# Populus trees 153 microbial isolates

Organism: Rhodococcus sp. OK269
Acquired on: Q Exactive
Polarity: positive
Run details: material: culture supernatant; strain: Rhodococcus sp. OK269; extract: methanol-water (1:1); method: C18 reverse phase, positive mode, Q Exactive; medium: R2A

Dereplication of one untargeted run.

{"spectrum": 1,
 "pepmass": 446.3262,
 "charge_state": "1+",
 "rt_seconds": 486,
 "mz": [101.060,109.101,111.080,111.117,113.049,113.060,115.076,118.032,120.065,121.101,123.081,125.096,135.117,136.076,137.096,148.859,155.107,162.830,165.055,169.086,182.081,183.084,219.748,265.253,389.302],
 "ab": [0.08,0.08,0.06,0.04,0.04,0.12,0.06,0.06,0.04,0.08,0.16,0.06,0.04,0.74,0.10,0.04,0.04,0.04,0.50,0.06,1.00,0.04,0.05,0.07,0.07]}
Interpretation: Composition C27H44NO4+; not identified further.
Assigned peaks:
265.253: C18H33O+
182.081: C9H12NO3+
169.086: C9H13O3+
165.055: C9H9O3+
137.096: C9H13O+
136.076: C8H10NO+
125.096: C8H13O+
123.081: C8H11O+
121.101: C9H13+
115.076: C6H11O2+
113.060: C6H9O2+
111.080: C7H11O+
109.101: C8H13+
101.060: C5H9O2+

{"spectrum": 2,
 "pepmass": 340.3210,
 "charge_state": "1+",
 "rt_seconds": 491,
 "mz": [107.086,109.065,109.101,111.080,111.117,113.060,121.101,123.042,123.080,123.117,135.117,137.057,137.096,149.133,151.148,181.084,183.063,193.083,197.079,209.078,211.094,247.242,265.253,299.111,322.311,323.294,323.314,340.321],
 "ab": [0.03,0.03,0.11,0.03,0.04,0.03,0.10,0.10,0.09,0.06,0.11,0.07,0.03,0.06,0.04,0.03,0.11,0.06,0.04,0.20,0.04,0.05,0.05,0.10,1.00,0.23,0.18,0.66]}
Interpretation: Likely formula C21H41NO2 ([M+H]+, ion C21H42NO2+).
Assigned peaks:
340.321: C21H42NO2+ (precursor)
323.294: C21H39O2+ loss of NH3
322.311: C21H40NO+ loss of H2O
265.253: C18H33O+ loss of C3H9NO
247.242: C18H31+ loss of C3H11NO2
149.133: C11H17+
135.117: C10H15+
123.117: C9H15+
123.080: C8H11O+
121.101: C9H13+
109.101: C8H13+
Possible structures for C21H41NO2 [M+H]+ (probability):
21% N-(3-hydroxypropyl)octadec-9-enamide, CCCCCCCCC=CCCCCCCCC(=O)NCCCO
79% none of these

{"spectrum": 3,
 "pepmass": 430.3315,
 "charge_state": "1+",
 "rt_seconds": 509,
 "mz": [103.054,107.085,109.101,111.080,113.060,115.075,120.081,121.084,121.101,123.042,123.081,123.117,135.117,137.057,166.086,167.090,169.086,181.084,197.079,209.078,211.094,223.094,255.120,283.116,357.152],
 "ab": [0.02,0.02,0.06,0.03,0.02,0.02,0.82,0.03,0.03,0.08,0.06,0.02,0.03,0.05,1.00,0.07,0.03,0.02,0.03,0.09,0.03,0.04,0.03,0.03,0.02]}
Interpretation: Likely formula C27H43NO3 ([M+H]+, ion C27H44NO3+). Class: Carboxylic acids and derivatives.
Assigned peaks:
166.086: C9H12NO2+
123.081: C8H11O+
109.101: C8H13+

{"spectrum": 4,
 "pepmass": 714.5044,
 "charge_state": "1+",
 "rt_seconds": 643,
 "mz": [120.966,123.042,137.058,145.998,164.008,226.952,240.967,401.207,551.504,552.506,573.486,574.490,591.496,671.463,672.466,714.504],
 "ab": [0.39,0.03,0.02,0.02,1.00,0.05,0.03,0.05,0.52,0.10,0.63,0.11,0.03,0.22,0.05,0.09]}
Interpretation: Likely formula C37H74NO8P ([M+Na]+, ion C37H74NNaO8P+). Class: Glycerophospholipids.
Assigned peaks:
714.504: C37H74NNaO8P+ (precursor)
671.463: C35H69NaO8P+ loss of C2H5N
573.486: C35H66NaO4+
551.504: C35H67O4+
401.207: C18H35NaO6P+
164.008: C2H8NNaO4P+
